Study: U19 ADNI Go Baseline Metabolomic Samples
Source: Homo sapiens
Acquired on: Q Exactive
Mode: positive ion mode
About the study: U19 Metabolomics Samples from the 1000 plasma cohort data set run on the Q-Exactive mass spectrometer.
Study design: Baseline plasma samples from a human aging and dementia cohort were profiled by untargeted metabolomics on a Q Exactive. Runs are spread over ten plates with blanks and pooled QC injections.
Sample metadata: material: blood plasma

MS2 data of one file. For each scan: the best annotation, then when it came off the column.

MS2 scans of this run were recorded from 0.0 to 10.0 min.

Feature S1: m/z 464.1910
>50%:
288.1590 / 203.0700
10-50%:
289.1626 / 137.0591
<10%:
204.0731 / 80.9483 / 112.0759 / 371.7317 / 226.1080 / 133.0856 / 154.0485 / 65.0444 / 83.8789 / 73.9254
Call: C23H30NO9+; most likely C23H29NO9 as [M+H]+. No structure assigned. Likely class: Organooxygen compounds. Confidence 0.94. Observed at 3.34 min.
Fragment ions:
m/z 112.0759 C6H10NO+
m/z 133.0856 C6H13O3+
m/z 137.0591 C8H9O2+
m/z 203.0700 C12H11O3+
m/z 226.1080 C11H16NO4+
m/z 288.1590 C17H22NO3+
Structure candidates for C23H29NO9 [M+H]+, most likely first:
COc1cc(C=CC=CC(=O)N2CCCCC2)ccc1OC1OC(C(=O)O)C(O)C(O)C1O (in silico) 20%
not listed 80%

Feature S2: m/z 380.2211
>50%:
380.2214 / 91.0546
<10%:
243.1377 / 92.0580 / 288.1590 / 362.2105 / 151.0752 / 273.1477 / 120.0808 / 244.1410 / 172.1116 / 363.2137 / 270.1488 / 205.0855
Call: Putatively donepezil (C24H29NO3, [M+H]+): COc1cc2c(cc1OC)C(=O)C(CC1CCN(Cc3ccccc3)CC1)C2. Class: Organoheterocyclic compounds / Piperidines. Observed at 3.34 min.
Fragment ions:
m/z 91.0546 C7H7+ benzyl/tropylium
m/z 120.0808 C8H10N+
m/z 151.0752 C9H11O2+
m/z 172.1116 C12H14N+
m/z 205.0855 C12H13O3+
m/z 243.1377 C16H19O2+
m/z 270.1488 C17H20NO2+
m/z 273.1477 C17H21O3+
m/z 288.1590 C17H22NO3+ loss of C7H8
m/z 362.2105 C24H28NO2+ loss of H2O
m/z 380.2214 precursor

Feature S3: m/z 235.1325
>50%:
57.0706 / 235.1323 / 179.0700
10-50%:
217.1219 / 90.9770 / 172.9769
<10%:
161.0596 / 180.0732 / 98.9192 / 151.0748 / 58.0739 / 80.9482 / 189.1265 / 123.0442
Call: C14H19O3+; most likely C14H18O3 as [M+H]+. No structure assigned. Confidence 0.95. Observed at 4.61 min.
Fragment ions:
m/z 57.0706 C4H9+
m/z 151.0748 C9H11O2+ loss of C5H8O
m/z 161.0596 C10H9O2+ loss of C4H10O
m/z 179.0700 C10H11O3+ loss of C4H8
m/z 217.1219 C14H17O2+ loss of H2O
m/z 235.1323 precursor
Structure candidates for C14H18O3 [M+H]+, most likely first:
7-tert-butyl-5,8-dihydroxy-3,4-dihydro-2H-naphthalen-1-one, CC(C)(C)c1cc(O)c2c(c1O)C(=O)CCC2 9%
1-(3-acetyl-5-tert-butyl-2-hydroxyphenyl)ethanone, CC(=O)c1cc(C(C)(C)C)cc(C(C)=O)c1O 4%
CC(C)(C)c1cc(C(=O)O)c(O)c2c1CCC2 4%
not listed 83%

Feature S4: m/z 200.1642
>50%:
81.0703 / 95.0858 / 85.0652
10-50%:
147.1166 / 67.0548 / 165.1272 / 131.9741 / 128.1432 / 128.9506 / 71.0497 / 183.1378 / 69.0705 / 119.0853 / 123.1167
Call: Ion formula C11H22NO2+; adduct and structure open. Confidence 0.96. Observed at 3.40 min.
Fragment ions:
m/z 67.0548 C5H7+
m/z 69.0705 C5H9+
m/z 71.0497 C4H7O+
m/z 81.0703 C6H9+
m/z 85.0652 C5H9O+
m/z 95.0858 C7H11+
m/z 119.0853 C9H11+ loss of C2H11NO2
m/z 123.1167 C9H15+ loss of C2H7NO2
m/z 147.1166 C11H15+ loss of 2 H2O + NH3
m/z 165.1272 C11H17O+ loss of H2O + NH3
m/z 183.1378 C11H19O2+ loss of NH3

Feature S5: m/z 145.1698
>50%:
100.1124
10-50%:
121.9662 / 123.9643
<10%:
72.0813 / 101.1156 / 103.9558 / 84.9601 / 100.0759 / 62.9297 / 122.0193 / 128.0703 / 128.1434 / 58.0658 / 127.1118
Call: C8H21N2+; most likely C8H20N2 as [M+H]+. No structure assigned. Likely class: Organonitrogen compounds. Confidence 0.92. Observed at 2.54 min.
Fragment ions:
m/z 72.0813 C4H10N+ loss of C4H11N
m/z 100.1124 C6H14N+ loss of C2H7N
Structure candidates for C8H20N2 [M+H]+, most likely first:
N,N'-diethylbutane-1,4-diamine, CCNCCCCNCC 28%
not listed 72%

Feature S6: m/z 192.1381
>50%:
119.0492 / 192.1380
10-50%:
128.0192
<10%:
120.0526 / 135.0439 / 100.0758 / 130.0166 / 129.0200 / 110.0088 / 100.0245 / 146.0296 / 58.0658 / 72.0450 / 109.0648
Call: Ion formula C12H18NO+; adduct and structure open. Likely class: Benzene and substituted derivatives. Confidence 1.00. Observed at 3.94 min.
Fragment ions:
m/z 100.0758 C5H10NO+ loss of C7H8
m/z 119.0492 C8H7O+ loss of C4H11N
m/z 192.1380 precursor

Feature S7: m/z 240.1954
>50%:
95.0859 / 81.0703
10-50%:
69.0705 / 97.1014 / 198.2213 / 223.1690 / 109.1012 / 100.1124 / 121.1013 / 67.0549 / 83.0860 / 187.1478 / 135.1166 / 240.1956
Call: Ion formula C14H26NO2+; adduct and structure open. Confidence 0.99. Observed at 4.24 min.
Fragment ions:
m/z 67.0549 C5H7+
m/z 69.0705 C5H9+
m/z 81.0703 C6H9+
m/z 83.0860 C6H11+
m/z 95.0859 C7H11+
m/z 97.1014 C7H13+
m/z 109.1012 C8H13+
m/z 121.1013 C9H13+
m/z 135.1166 C10H15+
m/z 187.1478 C14H19+ loss of 2 H2O + NH3
m/z 223.1690 C14H23O2+ loss of NH3
m/z 240.1956 precursor

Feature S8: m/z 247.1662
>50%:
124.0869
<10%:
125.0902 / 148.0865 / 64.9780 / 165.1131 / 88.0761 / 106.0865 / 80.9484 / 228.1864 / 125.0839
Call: Ion formula C12H19N6+; adduct and structure open. Confidence 0.92. Observed at 3.80 min.
Fragment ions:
m/z 124.0869 C6H10N3+

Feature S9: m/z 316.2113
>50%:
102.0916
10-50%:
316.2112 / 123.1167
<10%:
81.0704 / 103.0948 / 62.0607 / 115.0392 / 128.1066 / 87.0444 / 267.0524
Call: C16H30NO5+; most likely C16H29NO5 as [M+H]+. No structure assigned. Confidence 0.90. Observed at 2.07 min.
Fragment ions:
m/z 62.0607 C2H8NO+
m/z 81.0704 C6H9+
m/z 102.0916 C5H12NO+
m/z 115.0392 C5H7O3+
m/z 123.1167 C9H15+
m/z 316.2112 precursor
Structure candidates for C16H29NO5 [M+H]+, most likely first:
COC(=O)CCC(=O)OCCN1C(C)(C)CC(O)CC1(C)C 11%
CC1(C)CC(OC(=O)CCCC(=O)O)CC(C)(C)N1CCO (in silico) 3%
COC(=O)CCC(=O)OC1CC(C)(C)N(CCO)C(C)(C)C1 (in silico) 3%
not listed 83%

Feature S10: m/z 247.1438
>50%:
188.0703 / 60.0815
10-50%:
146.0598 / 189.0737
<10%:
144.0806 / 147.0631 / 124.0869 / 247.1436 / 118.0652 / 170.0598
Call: C14H18N2O2, seen as [M+H]+. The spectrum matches Hypaphorine, C[N+](C)(C)C(Cc1c[nH]c2ccccc12)C(=O)[O-] (MSI level 2). Stereochemistry is not determined. Class: Carboxylic acids and derivatives. Observed at 1.55 min.
Fragment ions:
m/z 60.0815 C3H10N+ protonated trimethylamine
m/z 118.0652 C8H8N+
m/z 144.0806 C10H10N+
m/z 146.0598 C9H8NO+
m/z 170.0598 C11H8NO+ loss of C3H11NO
m/z 188.0703 C11H10NO2+ loss of C3H9N
m/z 247.1436 precursor

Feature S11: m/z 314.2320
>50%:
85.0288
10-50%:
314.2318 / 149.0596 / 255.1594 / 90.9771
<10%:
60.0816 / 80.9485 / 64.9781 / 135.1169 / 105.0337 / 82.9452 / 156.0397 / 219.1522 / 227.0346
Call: CAR 10:1, C17H31NO4, [M+H]+; acylcarnitine by its class-specific fragments. Observed at 3.83 min.
Fragment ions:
m/z 60.0816 C3H10N+
m/z 85.0288 C4H5O2+
m/z 105.0337 C7H5O+
m/z 135.1169 C10H15+
m/z 149.0596 C9H9O2+
m/z 255.1594 C14H23O4+ loss of C3H9N
m/z 314.2318 precursor

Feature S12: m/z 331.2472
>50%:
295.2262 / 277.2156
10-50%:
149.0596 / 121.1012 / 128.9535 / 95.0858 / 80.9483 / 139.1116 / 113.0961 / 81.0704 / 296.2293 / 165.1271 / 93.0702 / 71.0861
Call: C18H35O5+; most likely C18H34O5 as [M+H]+. No structure assigned. Confidence 0.97. Observed at 4.06 min.
Fragment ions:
m/z 71.0861 C5H11+
m/z 81.0704 C6H9+
m/z 93.0702 C7H9+
m/z 95.0858 C7H11+
m/z 113.0961 C7H13O+
m/z 121.1012 C9H13+
m/z 139.1116 C9H15O+
m/z 149.0596 C9H9O2+
m/z 165.1271 C11H17O+
m/z 277.2156 C18H29O2+ loss of 3 H2O
m/z 295.2262 C18H31O3+ loss of 2 H2O

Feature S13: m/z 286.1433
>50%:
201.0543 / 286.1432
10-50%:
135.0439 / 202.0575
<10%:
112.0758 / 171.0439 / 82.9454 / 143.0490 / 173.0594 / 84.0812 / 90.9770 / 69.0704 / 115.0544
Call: Neutral formula C17H19NO3 ([M+H]+); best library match Piperine, SMILES C1CCN(C(=O)C=CC=Cc2ccc3c(c2)OCO3)CC1. Observed at 4.59 min.
Fragment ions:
m/z 84.0812 C5H10N+ tetrahydropyridinium (piperidine type)
m/z 112.0758 C6H10NO+
m/z 115.0544 C9H7+
m/z 135.0439 C8H7O2+
m/z 143.0490 C10H7O+
m/z 171.0439 C11H7O2+
m/z 173.0594 C11H9O2+
m/z 201.0543 C12H9O3+ loss of C5H11N
m/z 286.1432 precursor

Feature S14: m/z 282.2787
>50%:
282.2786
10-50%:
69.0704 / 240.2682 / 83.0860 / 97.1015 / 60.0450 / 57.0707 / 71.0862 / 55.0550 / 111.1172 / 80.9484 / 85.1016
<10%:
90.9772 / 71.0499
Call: Ion formula C18H36NO+; adduct and structure open. Confidence 1.00. Observed at 4.97 min.
Fragment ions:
m/z 55.0550 C4H7+
m/z 57.0707 C4H9+
m/z 60.0450 C2H6NO+
m/z 69.0704 C5H9+
m/z 71.0499 C4H7O+
m/z 71.0862 C5H11+
m/z 83.0860 C6H11+
m/z 85.1016 C6H13+
m/z 97.1015 C7H13+
m/z 111.1172 C8H15+
m/z 240.2682 C16H34N+ loss of C2H2O
m/z 282.2786 precursor
Structure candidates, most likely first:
N-[(E)-hexadec-2-enyl]acetamide, CCCCCCCCCCCCCC=CCNC(C)=O as [M+H]+ 44%
N-[(2S,3R)-3-hydroxyhexadecan-2-yl]acetamide, CCCCCCCCCCCCCC(O)C(C)NC(C)=O as [M+H-H2O]+ 8%
not listed 48%

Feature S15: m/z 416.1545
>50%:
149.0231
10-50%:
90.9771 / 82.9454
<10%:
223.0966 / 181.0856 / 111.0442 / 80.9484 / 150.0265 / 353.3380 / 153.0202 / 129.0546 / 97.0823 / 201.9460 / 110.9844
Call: Ion formula C18H26NO10+; adduct and structure open. This ion alone may not settle the call. Confidence 0.95. Observed at 3.43 min.
Fragment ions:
m/z 111.0442 C6H7O2+
m/z 129.0546 C6H9O3+
m/z 149.0231 C8H5O3+
m/z 181.0856 C10H13O3+
m/z 223.0966 C12H15O4+

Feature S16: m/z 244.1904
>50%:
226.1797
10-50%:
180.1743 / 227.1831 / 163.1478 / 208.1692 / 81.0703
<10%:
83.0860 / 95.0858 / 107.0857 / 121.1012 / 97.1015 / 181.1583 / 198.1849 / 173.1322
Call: C13H26NO3+; most likely C13H25NO3 as [M+H]+. No structure assigned. Likely class: Fatty Acyls. Confidence 0.98. Observed at 3.79 min.
Fragment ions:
m/z 81.0703 C6H9+
m/z 83.0860 C6H11+
m/z 95.0858 C7H11+
m/z 97.1015 C7H13+
m/z 107.0857 C8H11+
m/z 121.1012 C9H13+
m/z 163.1478 C12H19+ loss of CH7NO3
m/z 173.1322 C13H17+ loss of H9NO3
m/z 180.1743 C12H22N+ loss of CH2O2 + H2O
m/z 181.1583 C12H21O+ loss of CH5NO2
m/z 198.1849 C12H24NO+ loss of CH2O2
m/z 208.1692 C13H22NO+ loss of 2 H2O
m/z 226.1797 C13H24NO2+ loss of H2O
Structure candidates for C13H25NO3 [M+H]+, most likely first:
13-amino-13-oxotridecanoic acid, NC(=O)CCCCCCCCCCCC(=O)O (in silico) 21%
not listed 79%

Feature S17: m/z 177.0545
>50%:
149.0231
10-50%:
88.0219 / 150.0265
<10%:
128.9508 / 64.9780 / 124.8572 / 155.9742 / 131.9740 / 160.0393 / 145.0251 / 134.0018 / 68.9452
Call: Ion formula C10H9O3+; adduct and structure open. Possibly formed in the source. Confidence 0.96. Observed at 4.41 min.
Fragment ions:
m/z 149.0231 C8H5O3+ loss of C2H4

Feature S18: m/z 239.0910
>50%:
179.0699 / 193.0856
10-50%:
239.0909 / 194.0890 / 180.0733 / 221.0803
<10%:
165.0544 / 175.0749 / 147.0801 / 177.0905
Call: C12H15O5+; most likely C12H14O5 as [M+H]+. No structure assigned. Confidence 0.79. Observed at 2.83 min.
Fragment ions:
m/z 165.0544 C9H9O3+ loss of C3H6O2
m/z 179.0699 C10H11O3+ loss of C2H4O2
m/z 193.0856 C11H13O3+ loss of CH2O2
m/z 221.0803 C12H13O4+ loss of H2O
m/z 239.0909 precursor
Structure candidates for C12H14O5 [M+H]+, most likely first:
3-carboxy-4-methyl-5-propylene-2-furanpropanoic acid, CC=Cc1oc(CCC(=O)O)c(C(=O)O)c1C 40%
3,4-dimethyl-5-carboxyethyl-2-furanacrylic acid, Cc1c(C=CC(=O)O)oc(CCC(=O)O)c1C 5%
not listed 55%

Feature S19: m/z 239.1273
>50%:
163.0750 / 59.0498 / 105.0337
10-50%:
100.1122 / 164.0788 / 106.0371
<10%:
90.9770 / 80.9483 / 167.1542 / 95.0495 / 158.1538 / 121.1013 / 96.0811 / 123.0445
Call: C13H19O4+; most likely C13H18O4 as [M+H]+. No structure assigned. Likely class: Benzene and substituted derivatives. Confidence 0.98. Observed at 3.86 min.
Fragment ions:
m/z 59.0498 C3H7O+
m/z 95.0495 C6H7O+
m/z 105.0337 C7H5O+
m/z 121.1013 C9H13+
m/z 123.0445 C7H7O2+
m/z 163.0750 C10H11O2+ loss of C3H8O2
Structure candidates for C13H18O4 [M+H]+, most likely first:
1-(1-hydroxypropan-2-yloxy)propan-2-yl benzoate, CC(CO)OCC(C)OC(=O)c1ccccc1 5%
3-(3-hydroxypropoxy)propyl benzoate, O=C(OCCCOCCCO)c1ccccc1 4%
1-(2-hydroxypropoxy)propan-2-yl benzoate, CC(O)COCC(C)OC(=O)c1ccccc1 3%
not listed 88%

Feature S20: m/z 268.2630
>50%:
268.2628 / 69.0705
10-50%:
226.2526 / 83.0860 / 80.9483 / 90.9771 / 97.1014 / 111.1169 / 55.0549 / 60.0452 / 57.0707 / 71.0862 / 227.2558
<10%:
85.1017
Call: Ion formula C17H34NO+; adduct and structure open. Confidence 0.99. Observed at 4.66 min.
Fragment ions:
m/z 55.0549 C4H7+
m/z 57.0707 C4H9+
m/z 60.0452 C2H6NO+
m/z 69.0705 C5H9+
m/z 71.0862 C5H11+
m/z 83.0860 C6H11+
m/z 85.1017 C6H13+
m/z 97.1014 C7H13+
m/z 111.1169 C8H15+
m/z 226.2526 C15H32N+ loss of C2H2O
m/z 268.2628 precursor

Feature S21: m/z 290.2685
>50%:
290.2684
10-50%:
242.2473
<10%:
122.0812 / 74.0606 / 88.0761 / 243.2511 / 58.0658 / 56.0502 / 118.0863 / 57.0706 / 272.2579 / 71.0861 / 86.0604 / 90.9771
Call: C16H36NO3+; most likely C16H35NO3 as [M+H]+. No structure assigned. Likely class: Organonitrogen compounds. Confidence 0.90. Observed at 4.36 min.
Fragment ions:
m/z 56.0502 C3H6N+
m/z 57.0706 C4H9+
m/z 58.0658 C3H8N+
m/z 71.0861 C5H11+
m/z 74.0606 C3H8NO+
m/z 86.0604 C4H8NO+
m/z 88.0761 C4H10NO+
m/z 118.0863 C5H12NO2+
m/z 122.0812 C4H12NO3+
m/z 242.2473 C15H32NO+ loss of CH4O2
m/z 272.2579 C16H34NO2+ loss of H2O
m/z 290.2684 precursor
Structure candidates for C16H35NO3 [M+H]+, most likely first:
N,N-bis(2-hydroxyethyl)dodecan-1-amine oxide, CCCCCCCCCCCC[N+]([O-])(CCO)CCO 49%
not listed 51%

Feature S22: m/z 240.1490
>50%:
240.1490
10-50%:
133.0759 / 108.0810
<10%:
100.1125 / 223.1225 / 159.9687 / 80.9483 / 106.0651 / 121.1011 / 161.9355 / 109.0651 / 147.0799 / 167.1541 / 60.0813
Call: C15H17N3, seen as [M+H]+; assigned to Ditolylguanidine, Cc1ccccc1N=C(N)Nc1ccccc1C. Likely class: Benzene and substituted derivatives. Confidence 0.95. Observed at 2.95 min.
Fragment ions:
m/z 60.0813 C3H10N+
m/z 106.0651 C7H8N+
m/z 108.0810 C7H10N+
m/z 121.1011 C9H13+
m/z 133.0759 C8H9N2+
m/z 147.0799 C8H9N3+•
m/z 223.1225 C15H15N2+ loss of NH3
m/z 240.1490 precursor
Structure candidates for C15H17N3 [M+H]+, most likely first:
Ditolylguanidine, Cc1ccccc1N=C(N)Nc1ccccc1C 95%
not listed 5%

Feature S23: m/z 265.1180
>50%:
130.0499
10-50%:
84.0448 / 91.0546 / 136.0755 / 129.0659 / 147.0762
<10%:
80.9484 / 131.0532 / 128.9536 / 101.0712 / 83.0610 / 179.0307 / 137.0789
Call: [M+H]+, C13H16N2O4, NC(=O)CCC(NC(=O)Cc1ccccc1)C(=O)O, Phenylacetylglutamine [level 2]. Class: Organic acids and derivatives > Carboxylic acids and derivatives. Observed at 1.89 min.
Fragment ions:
m/z 83.0610 C4H7N2+
m/z 84.0448 C4H6NO+
m/z 91.0546 C7H7+ benzyl/tropylium
m/z 101.0712 C4H9N2O+
m/z 129.0659 C5H9N2O2+
m/z 130.0499 C5H8NO3+
m/z 136.0755 C8H10NO+
m/z 147.0762 C5H11N2O3+

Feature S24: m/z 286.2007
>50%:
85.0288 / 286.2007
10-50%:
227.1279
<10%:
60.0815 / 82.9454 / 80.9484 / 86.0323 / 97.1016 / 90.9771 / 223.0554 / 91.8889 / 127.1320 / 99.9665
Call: Level 3: CAR 8:1 | C15H27NO4 | [M+H]+. Observed at 3.13 min.
Fragment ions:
m/z 60.0815 C3H10N+
m/z 85.0288 C4H5O2+
m/z 97.1016 C7H13+
m/z 227.1279 C12H19O4+ loss of C3H9N
m/z 286.2007 precursor

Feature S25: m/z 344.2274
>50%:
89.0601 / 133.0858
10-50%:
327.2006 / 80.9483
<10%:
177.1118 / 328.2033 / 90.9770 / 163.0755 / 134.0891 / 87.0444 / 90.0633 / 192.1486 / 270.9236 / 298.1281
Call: C14H30O8, seen as [M+NH4]+; assigned to heptaethylene glycol, OCCOCCOCCOCCOCCOCCOCCO. Likely class: Organooxygen compounds. Confidence 0.94. Observed at 2.17 min.
Fragment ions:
m/z 87.0444 C4H7O2+
m/z 89.0601 C4H9O2+
m/z 133.0858 C6H13O3+
m/z 163.0755 C10H11O2+
m/z 177.1118 C8H17O4+
m/z 327.2006 C14H31O8+ loss of NH3
Structure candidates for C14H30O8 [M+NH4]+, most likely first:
heptaethylene glycol, OCCOCCOCCOCCOCCOCCOCCO 94%
not listed 6%

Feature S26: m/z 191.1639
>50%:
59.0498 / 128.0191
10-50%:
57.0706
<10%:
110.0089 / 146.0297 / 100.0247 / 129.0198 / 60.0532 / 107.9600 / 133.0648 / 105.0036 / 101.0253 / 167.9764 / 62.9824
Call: C10H23O3+; most likely C10H22O3 as [M+H]+. No structure assigned. Likely class: Organooxygen compounds. Confidence 0.92. Observed at 3.61 min.
Fragment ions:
m/z 57.0706 C4H9+
m/z 59.0498 C3H7O+
Structure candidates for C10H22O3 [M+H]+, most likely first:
1-(1-butoxypropan-2-yloxy)propan-2-ol, CCCCOCC(C)OCC(C)O 27%
2-(2-butoxypropoxy)propan-1-ol, CCCCOC(C)COC(C)CO 5%
3-(3-butoxypropoxy)propan-1-ol, CCCCOCCCOCCCO (in silico) 3%
1-(2-butoxypropoxy)propan-2-ol, CCCCOC(C)COCC(C)O 3%
not listed 62%

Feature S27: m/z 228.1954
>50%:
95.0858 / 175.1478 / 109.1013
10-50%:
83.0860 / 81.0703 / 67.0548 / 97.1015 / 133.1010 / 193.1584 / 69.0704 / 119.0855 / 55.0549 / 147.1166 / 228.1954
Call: Ion formula C13H26NO2+; adduct and structure open. Confidence 1.00. Observed at 4.07 min.
Fragment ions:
m/z 55.0549 C4H7+
m/z 67.0548 C5H7+
m/z 69.0704 C5H9+
m/z 81.0703 C6H9+
m/z 83.0860 C6H11+
m/z 95.0858 C7H11+
m/z 97.1015 C7H13+
m/z 109.1013 C8H13+
m/z 119.0855 C9H11+
m/z 133.1010 C10H13+ loss of C3H13NO2
m/z 147.1166 C11H15+ loss of C2H11NO2
m/z 175.1478 C13H19+ loss of 2 H2O + NH3
m/z 193.1584 C13H21O+ loss of H2O + NH3
m/z 228.1954 precursor

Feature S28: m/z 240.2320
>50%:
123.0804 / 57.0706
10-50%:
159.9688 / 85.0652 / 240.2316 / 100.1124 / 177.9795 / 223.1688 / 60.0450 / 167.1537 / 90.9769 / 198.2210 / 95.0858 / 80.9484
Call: Ion formula C15H30NO+; adduct and structure open. Confidence 0.93. Observed at 4.93 min.
Fragment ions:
m/z 57.0706 C4H9+
m/z 60.0450 C2H6NO+
m/z 85.0652 C5H9O+
m/z 95.0858 C7H11+
m/z 100.1124 C6H14N+
m/z 123.0804 C8H11O+
m/z 198.2210 C13H28N+ loss of C2H2O
m/z 240.2316 precursor

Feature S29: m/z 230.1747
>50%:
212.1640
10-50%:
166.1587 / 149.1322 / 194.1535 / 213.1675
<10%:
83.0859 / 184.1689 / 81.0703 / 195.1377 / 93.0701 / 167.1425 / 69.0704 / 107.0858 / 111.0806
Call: C12H24NO3+; most likely C12H23NO3 as [M+H]+. No structure assigned. Likely class: Fatty Acyls. Confidence 0.96. Observed at 3.52 min.
Fragment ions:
m/z 69.0704 C5H9+
m/z 81.0703 C6H9+
m/z 83.0859 C6H11+
m/z 93.0701 C7H9+
m/z 107.0858 C8H11+
m/z 111.0806 C7H11O+
m/z 149.1322 C11H17+ loss of CH7NO3
m/z 166.1587 C11H20N+ loss of CH2O2 + H2O
m/z 167.1425 C11H19O+ loss of CH5NO2
m/z 184.1689 C11H22NO+ loss of CH2O2
m/z 194.1535 C12H20NO+ loss of 2 H2O
m/z 195.1377 C12H19O2+ loss of H2O + NH3
m/z 212.1640 C12H22NO2+ loss of H2O
Structure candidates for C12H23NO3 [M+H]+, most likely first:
12-amino-12-oxododecanoic acid, NC(=O)CCCCCCCCCCC(=O)O (in silico) 21%
not listed 79%
